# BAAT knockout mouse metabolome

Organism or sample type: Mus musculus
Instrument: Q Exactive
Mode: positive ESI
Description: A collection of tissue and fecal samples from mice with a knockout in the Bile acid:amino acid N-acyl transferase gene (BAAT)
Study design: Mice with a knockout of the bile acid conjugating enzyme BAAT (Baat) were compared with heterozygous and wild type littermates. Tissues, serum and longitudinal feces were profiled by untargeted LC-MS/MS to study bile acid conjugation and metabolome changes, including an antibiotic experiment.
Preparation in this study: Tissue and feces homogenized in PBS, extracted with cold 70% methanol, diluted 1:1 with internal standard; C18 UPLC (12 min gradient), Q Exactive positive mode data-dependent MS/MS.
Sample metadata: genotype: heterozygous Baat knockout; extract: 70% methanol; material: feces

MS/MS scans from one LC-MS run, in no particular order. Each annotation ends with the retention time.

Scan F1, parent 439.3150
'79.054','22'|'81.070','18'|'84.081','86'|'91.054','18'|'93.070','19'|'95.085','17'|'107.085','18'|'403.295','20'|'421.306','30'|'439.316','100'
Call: C24H43N2O5+; most likely C24H42N2O5 as [M+H]+. No structure assigned. Estimated probability 0.82. Observed at 4.9 min.
Assigned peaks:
439.316 precursor
421.306 C24H41N2O4+ loss of H2O
403.295 C24H39N2O3+ loss of 2 H2O
107.085 C8H11+
95.085 C7H11+
93.070 C7H9+
91.054 C7H7+
84.081 C5H10N+
81.070 C6H9+
79.054 C6H7+

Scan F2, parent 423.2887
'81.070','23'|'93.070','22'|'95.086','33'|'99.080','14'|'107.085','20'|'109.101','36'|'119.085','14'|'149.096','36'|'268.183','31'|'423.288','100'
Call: The ion is C28H39O3+. Estimated probability 0.93. Observed at 7.6 min.
Assigned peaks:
423.288 precursor
268.183 C19H24O+•
149.096 C10H13O+
119.085 C9H11+
109.101 C8H13+
107.085 C8H11+
99.080 C6H11O+
95.086 C7H11+
93.070 C7H9+
81.070 C6H9+

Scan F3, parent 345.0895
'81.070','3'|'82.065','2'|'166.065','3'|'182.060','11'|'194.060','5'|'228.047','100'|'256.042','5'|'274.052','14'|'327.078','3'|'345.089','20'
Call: C17H17N2O4S+; most likely C17H16N2O4S as [M+H]+. No structure assigned. Estimated probability 0.80. Observed at 5.3 min.
Assigned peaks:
345.089 precursor
274.052 C14H12NO3S+ loss of C3H5NO
256.042 C14H10NO2S+ loss of C3H7NO2
228.047 C13H10NOS+
194.060 C13H8NO+
182.060 C12H8NO+

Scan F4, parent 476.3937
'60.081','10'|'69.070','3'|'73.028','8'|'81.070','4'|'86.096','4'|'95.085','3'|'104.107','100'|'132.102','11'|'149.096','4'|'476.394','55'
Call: The ion is best explained as C26H54NO6+. Observed at 7.1 min.
Assigned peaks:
476.394 precursor
149.096 C10H13O+
73.028 C3H5O2+

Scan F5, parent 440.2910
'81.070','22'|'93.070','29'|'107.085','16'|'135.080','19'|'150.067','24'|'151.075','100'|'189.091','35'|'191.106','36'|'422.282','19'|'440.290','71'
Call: Ion C24H43NO4P+; neutral C24H42NO4P, RDBE 5; structure open. Observed at 8.0 min.
Assigned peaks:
440.290 precursor
422.282 C24H41NO3P+ loss of H2O
135.080 C9H11O+
107.085 C8H11+
93.070 C7H9+
81.070 C6H9+

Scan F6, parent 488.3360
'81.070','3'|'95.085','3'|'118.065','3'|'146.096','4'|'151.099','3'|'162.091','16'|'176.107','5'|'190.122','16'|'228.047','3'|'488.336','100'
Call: Level 4: C29H46NO5+. Observed at 5.4 min.
Assigned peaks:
488.336 precursor
190.122 C12H16NO+
176.107 C11H14NO+
162.091 C10H12NO+
151.099 C9H13NO+•
146.096 C10H12N+
118.065 C8H8N+
95.085 C7H11+
81.070 C6H9+
